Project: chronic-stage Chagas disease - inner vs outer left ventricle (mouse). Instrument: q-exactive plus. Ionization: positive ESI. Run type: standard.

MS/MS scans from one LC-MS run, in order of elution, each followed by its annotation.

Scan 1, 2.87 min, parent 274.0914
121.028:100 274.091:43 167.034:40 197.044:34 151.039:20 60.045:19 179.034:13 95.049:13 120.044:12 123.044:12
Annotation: Composition C11H16NO7+; not identified further. Likely class: Organooxygen compounds. Confidence 1.00.
Peak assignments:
- 274.091 C11H16NO7+ (precursor)
- 197.044 C9H9O5+ (C2H7NO2 lost)
- 179.034 C9H7O4+ (C2H9NO3 lost)
- 167.034 C8H7O4+
- 151.039 C8H7O3+
- 123.044 C7H7O2+
- 121.028 C7H5O2+
- 120.044 C7H6NO+
- 95.049 C6H7O+
- 60.045 C2H6NO+

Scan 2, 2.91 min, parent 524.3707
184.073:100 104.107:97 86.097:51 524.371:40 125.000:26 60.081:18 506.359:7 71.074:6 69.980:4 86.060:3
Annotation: [M+H]+ of LPC 18:0, C26H54NO7P (rule-based lipid annotation). The spectrum gives chain length, not branching or attachment site.
Peak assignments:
- 524.371 C26H55NO7P+ (precursor)
- 506.359 C26H53NO6P+ (H2O lost)
- 184.073 C5H15NO4P+
- 125.000 C2H6O4P+
- 104.107 C5H14NO+
- 86.097 C5H12N+
- 60.081 C3H10N+

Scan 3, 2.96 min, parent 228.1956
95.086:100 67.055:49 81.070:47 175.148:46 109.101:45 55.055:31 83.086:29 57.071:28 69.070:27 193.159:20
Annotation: Composition C13H26NO2+; not identified further. Confidence 1.00.
Peak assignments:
- 193.159 C13H21O+ (H2O + NH3 lost)
- 175.148 C13H19+ (2 H2O + NH3 lost)
- 109.101 C8H13+
- 95.086 C7H11+
- 83.086 C6H11+
- 81.070 C6H9+
- 69.070 C5H9+
- 67.055 C5H7+
- 57.071 C4H9+
- 55.055 C4H7+

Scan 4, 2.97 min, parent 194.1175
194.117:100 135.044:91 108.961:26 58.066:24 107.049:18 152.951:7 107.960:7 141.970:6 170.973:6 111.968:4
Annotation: Composition C11H16NO2+; not identified further. Confidence 0.96.
Peak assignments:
- 194.117 C11H16NO2+ (precursor)
- 135.044 C8H7O2+ (C3H9N lost)
- 107.049 C7H7O+ (C4H9NO lost)
- 58.066 C3H8N+
Candidates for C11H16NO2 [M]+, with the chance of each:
- (4-carboxyphenyl)methyl-trimethylazanium, C[N+](C)(C)Cc1ccc(C(=O)O)cc1 (0.30)
- other (0.70)

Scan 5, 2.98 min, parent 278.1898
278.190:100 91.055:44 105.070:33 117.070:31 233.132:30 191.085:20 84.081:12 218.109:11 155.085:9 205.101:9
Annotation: [M+H]+, C20H23N, C1Cc2ccccc2C(=CCCN(C)C)c2ccccc21, Amitriptyline [level 2]. (Benzenoids / Dibenzocycloheptenes).
Peak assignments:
- 278.190 C20H24N+ (precursor)
- 233.132 C18H17+ (C2H7N lost)
- 218.109 C17H14+•
- 205.101 C16H13+ (piece *C=C1c2ccccc2CCc2ccccc21)
- 191.085 C15H11+ (C5H13N lost)
- 155.085 C12H11+
- 117.070 C9H9+
- 105.070 C8H9+
- 91.055 C7H7+ benzyl/tropylium
- 84.081 C5H10N+

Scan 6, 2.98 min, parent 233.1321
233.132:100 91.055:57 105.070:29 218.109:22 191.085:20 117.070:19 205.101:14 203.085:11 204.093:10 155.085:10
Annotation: Composition C18H17+; not identified further. Confidence 1.00.
Peak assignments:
- 233.132 C18H17+ (precursor)
- 218.109 C17H14+•
- 205.101 C16H13+ (C2H4 lost)
- 204.093 C16H12+•
- 203.085 C16H11+ (C2H6 lost)
- 191.085 C15H11+ (C3H6 lost)
- 155.085 C12H11+ (C6H6 lost)
- 117.070 C9H9+
- 105.070 C8H9+
- 91.055 C7H7+

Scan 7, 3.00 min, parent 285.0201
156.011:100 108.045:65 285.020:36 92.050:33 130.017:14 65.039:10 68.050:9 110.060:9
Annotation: [M+H]+, C10H9ClN4O2S, Nc1ccc(S(=O)(=O)Nc2ccc(Cl)nn2)cc1, Sulfachloropyridazine [level 2]. (Benzene and substituted derivatives).
Peak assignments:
- 285.020 C10H10ClN4O2S+ (precursor)
- 156.011 C6H6NO2S+ (piece *S(=O)(=O)c1ccc(N)cc1)
- 130.017 C4H5ClN3+ (piece *Nc1ccc(Cl)nn1)
- 110.060 C6H8NO+
- 108.045 C6H6NO+
- 92.050 C6H6N+ (piece *c1ccc(N)cc1)
- 68.050 C4H6N+
- 65.039 C5H5+

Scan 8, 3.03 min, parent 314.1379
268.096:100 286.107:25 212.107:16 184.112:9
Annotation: Coumarin 314, CCOC(=O)c1cc2cc3c4c(c2oc1=O)CCCN4CCC3; C18H19NO4, [M+H]+. No standard was run. Likely class: Coumarins and derivatives. Confidence 0.90.
Peak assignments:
- 286.107 C16H16NO4+ (C2H4 lost)
- 268.096 C16H14NO3+ (C2H6O lost)
- 212.107 C14H14NO+
- 184.112 C13H14N+
Candidates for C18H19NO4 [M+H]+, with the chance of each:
- Coumarin 314, CCOC(=O)c1cc2cc3c4c(c2oc1=O)CCCN4CCC3 (0.90)
- other (0.10)

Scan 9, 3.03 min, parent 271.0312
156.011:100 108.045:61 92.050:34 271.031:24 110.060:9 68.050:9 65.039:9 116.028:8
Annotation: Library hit: sulfamethizole; C9H10N4O2S2; [M+H]+; c1(S(=O)(=O)Nc2nnc(C)s2)ccc(N)cc1. Class: Benzenoids / Benzene and substituted derivatives.
Peak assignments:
- 271.031 C9H11N4O2S2+ (precursor)
- 156.011 C6H6NO2S+ (piece *S(=O)(=O)c1ccc(N)cc1)
- 116.028 C3H6N3S+
- 110.060 C6H8NO+
- 108.045 C6H6NO+
- 92.050 C6H6N+ (piece *c1ccc(N)cc1)
- 68.050 C4H6N+
- 65.039 C5H5+

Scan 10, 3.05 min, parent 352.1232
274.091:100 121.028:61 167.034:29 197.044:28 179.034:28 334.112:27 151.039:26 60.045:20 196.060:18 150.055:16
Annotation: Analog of Aceneuramic acid (CC(=O)NC(C(O)CC(=O)C(=O)O)C(O)C(O)C(O)CO); mass difference +42.0106, +C2H2O. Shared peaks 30, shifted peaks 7. That gives C13H21NO10 ([M+H]+). Probably an acetyl group added; the site is not known. The scaffold is a hypothesis.
Peak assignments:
- 274.091 C11H16NO7+ (C2H6O3 lost)
- 179.034 C9H7O4+
- 167.034 C8H7O4+
- 151.039 C8H7O3+
- 150.055 C8H8NO2+
- 121.028 C7H5O2+
- 60.045 C2H6NO+

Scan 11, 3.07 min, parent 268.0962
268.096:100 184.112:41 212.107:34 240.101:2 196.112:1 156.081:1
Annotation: Composition C16H14NO3+; not identified further. Likely class: Coumarins and derivatives. Possibly formed in the source. Confidence 0.96.
Peak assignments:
- 268.096 C16H14NO3+ (precursor)
- 212.107 C14H14NO+ (C2O2 lost)
- 184.112 C13H14N+ (C3O3 lost)

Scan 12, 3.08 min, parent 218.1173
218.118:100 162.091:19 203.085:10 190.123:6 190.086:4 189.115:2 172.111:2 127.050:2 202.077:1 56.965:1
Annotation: Ion C13H16NO2+, likely [M+H]+ of C13H15NO2; structure open. Confidence 0.98.
Peak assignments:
- 218.118 C13H16NO2+ (precursor)
- 190.123 C12H16NO+ (CO lost)
- 190.086 C11H12NO2+ (C2H4 lost)
- 189.115 C12H15NO+•
- 172.111 C12H14N+ (CH2O2 lost)
- 162.091 C10H12NO+ (C3H4O lost)
Candidates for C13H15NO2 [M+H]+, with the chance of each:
- O=Cc1cc2c3c(c1O)CCCN3CCC2 (0.49)
- O=CC1CCN2CCCc3c(O)ccc1c32 (0.03)
- other (0.48)

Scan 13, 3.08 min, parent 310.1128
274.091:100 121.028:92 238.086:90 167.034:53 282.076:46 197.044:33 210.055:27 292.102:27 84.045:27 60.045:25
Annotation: C11H19NO9, seen as [M+H]+. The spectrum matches N-acetylneuraminate, CC(=O)NC1C(O)CC(O)(C(=O)O)OC1C(O)C(O)CO (MSI level 2). Alternative with the same formula: Aceneuramic acid (CC(=O)NC(C(O)CC(=O)C(=O)O)C(O)C(O)C(O)CO). Compound class: Organic oxygen compounds > Organooxygen compounds.
Peak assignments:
- 292.102 C11H18NO8+ (H2O lost)
- 274.091 C11H16NO7+ (2 H2O lost)
- 197.044 C9H9O5+
- 167.034 C8H7O4+
- 121.028 C7H5O2+
- 84.045 C4H6NO+
- 60.045 C2H6NO+

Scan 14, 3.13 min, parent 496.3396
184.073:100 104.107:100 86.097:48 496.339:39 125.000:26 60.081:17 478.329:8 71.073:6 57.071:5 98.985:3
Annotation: Level 3: LPC 16:0 | C24H50NO7P | [M+H]+. Branching and the place of the chain on the backbone are not determined.
Peak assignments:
- 496.339 C24H51NO7P+ (precursor)
- 478.329 C24H49NO6P+ (H2O lost)
- 184.073 C5H15NO4P+
- 125.000 C2H6O4P+
- 104.107 C5H14NO+
- 86.097 C5H12N+
- 60.081 C3H10N+
- 57.071 C4H9+

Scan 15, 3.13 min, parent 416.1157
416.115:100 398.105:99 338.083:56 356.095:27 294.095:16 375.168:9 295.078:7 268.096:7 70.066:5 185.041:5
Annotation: Ion C15H23NNaO11+, likely [M+Na]+ of C15H23NO11; structure open. Confidence 0.94.
Peak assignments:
- 416.115 C15H23NNaO11+ (precursor)
- 398.105 C15H21NNaO10+ (H2O lost)
- 356.095 C13H19NNaO9+ (C2H4O2 lost)
- 295.078 C12H16NaO7+
- 294.095 C12H17NNaO6+
- 70.066 C4H8N+
Candidates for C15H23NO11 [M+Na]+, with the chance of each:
- CC(=O)NC1C(O)CC(O)(C(=O)O)OC1C(O)C(COC(C)=O)OC(C)=O (0.16)
- CC(=O)NC1C(O)CC(O)(C(=O)O)OC1C(OC(C)=O)C(O)COC(C)=O (0.10)
- other (0.74)

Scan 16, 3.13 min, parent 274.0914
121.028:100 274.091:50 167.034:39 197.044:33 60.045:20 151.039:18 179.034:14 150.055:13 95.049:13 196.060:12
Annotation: Composition C11H16NO7+; not identified further. Likely class: Organooxygen compounds. Possibly formed in the source. Confidence 1.00.
Peak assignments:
- 274.091 C11H16NO7+ (precursor)
- 197.044 C9H9O5+ (C2H7NO2 lost)
- 196.060 C9H10NO4+ (C2H6O3 lost)
- 179.034 C9H7O4+ (C2H9NO3 lost)
- 167.034 C8H7O4+
- 151.039 C8H7O3+
- 150.055 C8H8NO2+
- 121.028 C7H5O2+
- 95.049 C6H7O+
- 60.045 C2H6NO+

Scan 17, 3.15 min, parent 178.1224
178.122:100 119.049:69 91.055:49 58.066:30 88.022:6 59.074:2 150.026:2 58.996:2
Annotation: Composition C11H16NO+; not identified further. Likely class: Benzene and substituted derivatives. Confidence 1.00.
Peak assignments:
- 178.122 C11H16NO+ (precursor)
- 119.049 C8H7O+ (C3H9N lost)
- 91.055 C7H7+ (C4H9NO lost)
- 58.066 C3H8N+
Candidates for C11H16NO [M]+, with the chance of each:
- (3-formylphenyl)methyl-trimethylazanium, C[N+](C)(C)Cc1cccc(C=O)c1 (0.28)
- (2-formylphenyl)methyl-trimethylazanium, C[N+](C)(C)Cc1ccccc1C=O (0.27)
- trimethyl(phenacyl)azanium, C[N+](C)(C)CC(=O)c1ccccc1 (0.16)
- (4-formylphenyl)methyl-trimethylazanium, C[N+](C)(C)Cc1ccc(C=O)cc1 (0.04)
- other (0.25)

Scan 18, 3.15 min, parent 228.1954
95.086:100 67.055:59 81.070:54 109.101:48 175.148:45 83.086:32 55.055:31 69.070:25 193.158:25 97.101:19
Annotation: Composition C13H26NO2+; not identified further. Confidence 1.00.
Peak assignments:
- 193.158 C13H21O+ (H2O + NH3 lost)
- 175.148 C13H19+ (2 H2O + NH3 lost)
- 109.101 C8H13+
- 97.101 C7H13+
- 95.086 C7H11+
- 83.086 C6H11+
- 81.070 C6H9+
- 69.070 C5H9+
- 67.055 C5H7+
- 55.055 C4H7+

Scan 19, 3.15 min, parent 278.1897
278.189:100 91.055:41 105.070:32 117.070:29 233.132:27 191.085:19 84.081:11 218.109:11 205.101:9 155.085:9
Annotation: [M+H]+ of Amitriptyline (C20H23N); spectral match. CN(C)CCC=C1c2ccccc2CCc2ccccc21. Belongs to Dibenzocycloheptenes.
Peak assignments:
- 278.189 C20H24N+ (precursor)
- 233.132 C18H17+ (C2H7N lost)
- 218.109 C17H14+•
- 205.101 C16H13+ (piece *C=C1c2ccccc2CCc2ccccc21)
- 191.085 C15H11+ (C5H13N lost)
- 155.085 C12H11+
- 117.070 C9H9+
- 105.070 C8H9+
- 91.055 C7H7+ benzyl/tropylium
- 84.081 C5H10N+

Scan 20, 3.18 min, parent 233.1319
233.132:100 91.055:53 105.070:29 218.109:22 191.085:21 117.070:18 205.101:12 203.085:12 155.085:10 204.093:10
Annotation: Composition C18H17+; not identified further. Confidence 1.00.
Peak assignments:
- 233.132 C18H17+ (precursor)
- 218.109 C17H14+•
- 205.101 C16H13+ (C2H4 lost)
- 204.093 C16H12+•
- 203.085 C16H11+ (C2H6 lost)
- 191.085 C15H11+ (C3H6 lost)
- 155.085 C12H11+ (C6H6 lost)
- 117.070 C9H9+
- 105.070 C8H9+
- 91.055 C7H7+

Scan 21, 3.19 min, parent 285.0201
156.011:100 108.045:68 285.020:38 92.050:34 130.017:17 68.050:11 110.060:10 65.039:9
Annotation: [M+H]+, C10H9ClN4O2S, Nc1ccc(S(=O)(=O)Nc2ccc(Cl)nn2)cc1, Sulfachloropyridazine [level 2] Regioisomers cannot be ruled out by MS2. Compound class: Benzenoids / Benzene and substituted derivatives.
Peak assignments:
- 285.020 C10H10ClN4O2S+ (precursor)
- 156.011 C6H6NO2S+ (piece *S(=O)(=O)c1ccc(N)cc1)
- 130.017 C4H5ClN3+ (piece *Nc1ccc(Cl)nn1)
- 110.060 C6H8NO+
- 108.045 C6H6NO+
- 92.050 C6H6N+ (piece *c1ccc(N)cc1)
- 68.050 C4H6N+
- 65.039 C5H5+

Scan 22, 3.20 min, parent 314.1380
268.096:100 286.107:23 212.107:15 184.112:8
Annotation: Coumarin 314, CCOC(=O)c1cc2cc3c4c(c2oc1=O)CCCN4CCC3; C18H19NO4, [M+H]+. No standard was run. Likely class: Coumarins and derivatives. Confidence 0.90.
Peak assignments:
- 286.107 C16H16NO4+ (C2H4 lost)
- 268.096 C16H14NO3+ (C2H6O lost)
- 212.107 C14H14NO+
- 184.112 C13H14N+
Candidates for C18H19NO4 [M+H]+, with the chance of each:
- Coumarin 314, CCOC(=O)c1cc2cc3c4c(c2oc1=O)CCCN4CCC3 (0.90)
- other (0.10)

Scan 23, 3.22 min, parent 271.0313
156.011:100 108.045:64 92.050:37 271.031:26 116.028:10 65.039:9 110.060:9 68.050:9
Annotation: C9H10N4O2S2, seen as [M+H]+. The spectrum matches sulfamethizole, n1nc(C)sc1NS(=O)(=O)c1ccc(N)cc1 (MSI level 2). Stereochemistry is not determined. Compound class: Benzenoids / Benzene and substituted derivatives.
Peak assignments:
- 271.031 C9H11N4O2S2+ (precursor)
- 156.011 C6H6NO2S+ (piece *S(=O)(=O)c1ccc(N)cc1)
- 116.028 C3H6N3S+
- 110.060 C6H8NO+
- 108.045 C6H6NO+
- 92.050 C6H6N+ (piece *c1ccc(N)cc1)
- 68.050 C4H6N+
- 65.039 C5H5+

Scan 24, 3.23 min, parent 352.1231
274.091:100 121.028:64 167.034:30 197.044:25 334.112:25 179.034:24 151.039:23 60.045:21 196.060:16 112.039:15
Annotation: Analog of Aceneuramic acid (CC(=O)NC(C(O)CC(=O)C(=O)O)C(O)C(O)C(O)CO); mass difference +42.0106, +C2H2O. 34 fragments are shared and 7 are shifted. Formula C13H21NO10, [M+H]+. Most simply an acetyl group added, position undetermined.
Peak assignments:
- 334.112 C13H20NO9+ (H2O lost)
- 274.091 C11H16NO7+ (C2H6O3 lost)
- 179.034 C9H7O4+
- 167.034 C8H7O4+
- 151.039 C8H7O3+
- 121.028 C7H5O2+
- 112.039 C5H6NO2+
- 60.045 C2H6NO+

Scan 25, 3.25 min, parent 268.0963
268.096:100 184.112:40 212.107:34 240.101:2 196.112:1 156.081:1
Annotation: Composition C16H14NO3+; not identified further. Likely class: Coumarins and derivatives. Possibly formed in the source. Confidence 1.00.
Peak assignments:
- 268.096 C16H14NO3+ (precursor)
- 212.107 C14H14NO+ (C2O2 lost)
- 184.112 C13H14N+ (C3O3 lost)

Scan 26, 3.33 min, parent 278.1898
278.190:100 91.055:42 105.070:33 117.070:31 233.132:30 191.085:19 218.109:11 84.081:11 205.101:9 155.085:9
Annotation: [M+H]+ of Amitriptyline (C20H23N); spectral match. C(CCN(C)C)=C1c2ccccc2CCc2ccccc21. (Benzenoids > Dibenzocycloheptenes).
Peak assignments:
- 278.190 C20H24N+ (precursor)
- 233.132 C18H17+ (C2H7N lost)
- 218.109 C17H14+•
- 205.101 C16H13+ (piece *C=C1c2ccccc2CCc2ccccc21)
- 191.085 C15H11+ (C5H13N lost)
- 155.085 C12H11+
- 117.070 C9H9+
- 105.070 C8H9+
- 91.055 C7H7+ benzyl/tropylium
- 84.081 C5H10N+

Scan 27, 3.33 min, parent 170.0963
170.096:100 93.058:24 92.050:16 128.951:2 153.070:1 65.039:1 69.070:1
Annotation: Composition C12H12N+; not identified further. Likely class: Benzene and substituted derivatives. Confidence 1.00.
Peak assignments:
- 170.096 C12H12N+ (precursor)
- 153.070 C12H9+ (NH3 lost)
- 93.058 C6H7N+•
- 92.050 C6H6N+ (C6H6 lost)

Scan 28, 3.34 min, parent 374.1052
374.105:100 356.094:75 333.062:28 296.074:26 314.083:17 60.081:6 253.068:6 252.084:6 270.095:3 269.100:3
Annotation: Ion C13H21NNaO10+, likely [M+Na]+ of C13H21NO10; structure open. Likely class: Organooxygen compounds. Confidence 0.96.
Peak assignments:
- 374.105 C13H21NNaO10+ (precursor)
- 356.094 C13H19NNaO9+ (H2O lost)
- 296.074 C11H15NNaO7+ (C2H6O3 lost)
- 253.068 C10H14NaO6+
- 252.084 C10H15NNaO5+
- 60.081 C3H10N+
Candidates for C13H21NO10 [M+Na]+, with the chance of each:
- N-Acetyl-9-O-acetylneuraminic acid, CC(=O)NC1C(O)CC(O)(C(=O)O)OC1C(O)C(O)COC(C)=O (0.24)
- CC(=O)NC1C(OC(C)=O)CC(O)(C(=O)O)OC1C(O)C(O)CO (0.15)
- 7-O-Acetyl-N-acetylneuraminic acid, CC(=O)NC1C(O)CC(O)(C(=O)O)OC1C(OC(C)=O)C(O)CO (0.08)
- CC(=O)N(C(C)=O)C1C(O)CC(O)(C(=O)O)OC1C(O)C(O)CO (0.04)
- CC(=O)NC1C(O)CC(O)(C(=O)O)OC1C(O)C(CO)OC(C)=O (0.03)
- other (0.46)

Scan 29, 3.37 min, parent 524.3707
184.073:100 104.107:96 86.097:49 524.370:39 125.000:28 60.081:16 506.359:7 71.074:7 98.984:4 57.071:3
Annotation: lysophosphatidylcholine; LPC 18:0; C26H54NO7P; [M+H]+. The spectrum gives chain length, not branching or attachment site.
Peak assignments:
- 524.370 C26H55NO7P+ (precursor)
- 506.359 C26H53NO6P+ (H2O lost)
- 184.073 C5H15NO4P+
- 125.000 C2H6O4P+
- 104.107 C5H14NO+
- 86.097 C5H12N+
- 60.081 C3H10N+

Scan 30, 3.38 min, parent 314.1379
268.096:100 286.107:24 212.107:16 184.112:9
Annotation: Coumarin 314, CCOC(=O)c1cc2cc3c4c(c2oc1=O)CCCN4CCC3; C18H19NO4, [M+H]+. No standard was run. Likely class: Coumarins and derivatives. Confidence 0.90.
Peak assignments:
- 286.107 C16H16NO4+ (C2H4 lost)
- 268.096 C16H14NO3+ (C2H6O lost)
- 212.107 C14H14NO+
- 184.112 C13H14N+
Candidates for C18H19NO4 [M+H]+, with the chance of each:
- Coumarin 314, CCOC(=O)c1cc2cc3c4c(c2oc1=O)CCCN4CCC3 (0.90)
- other (0.10)
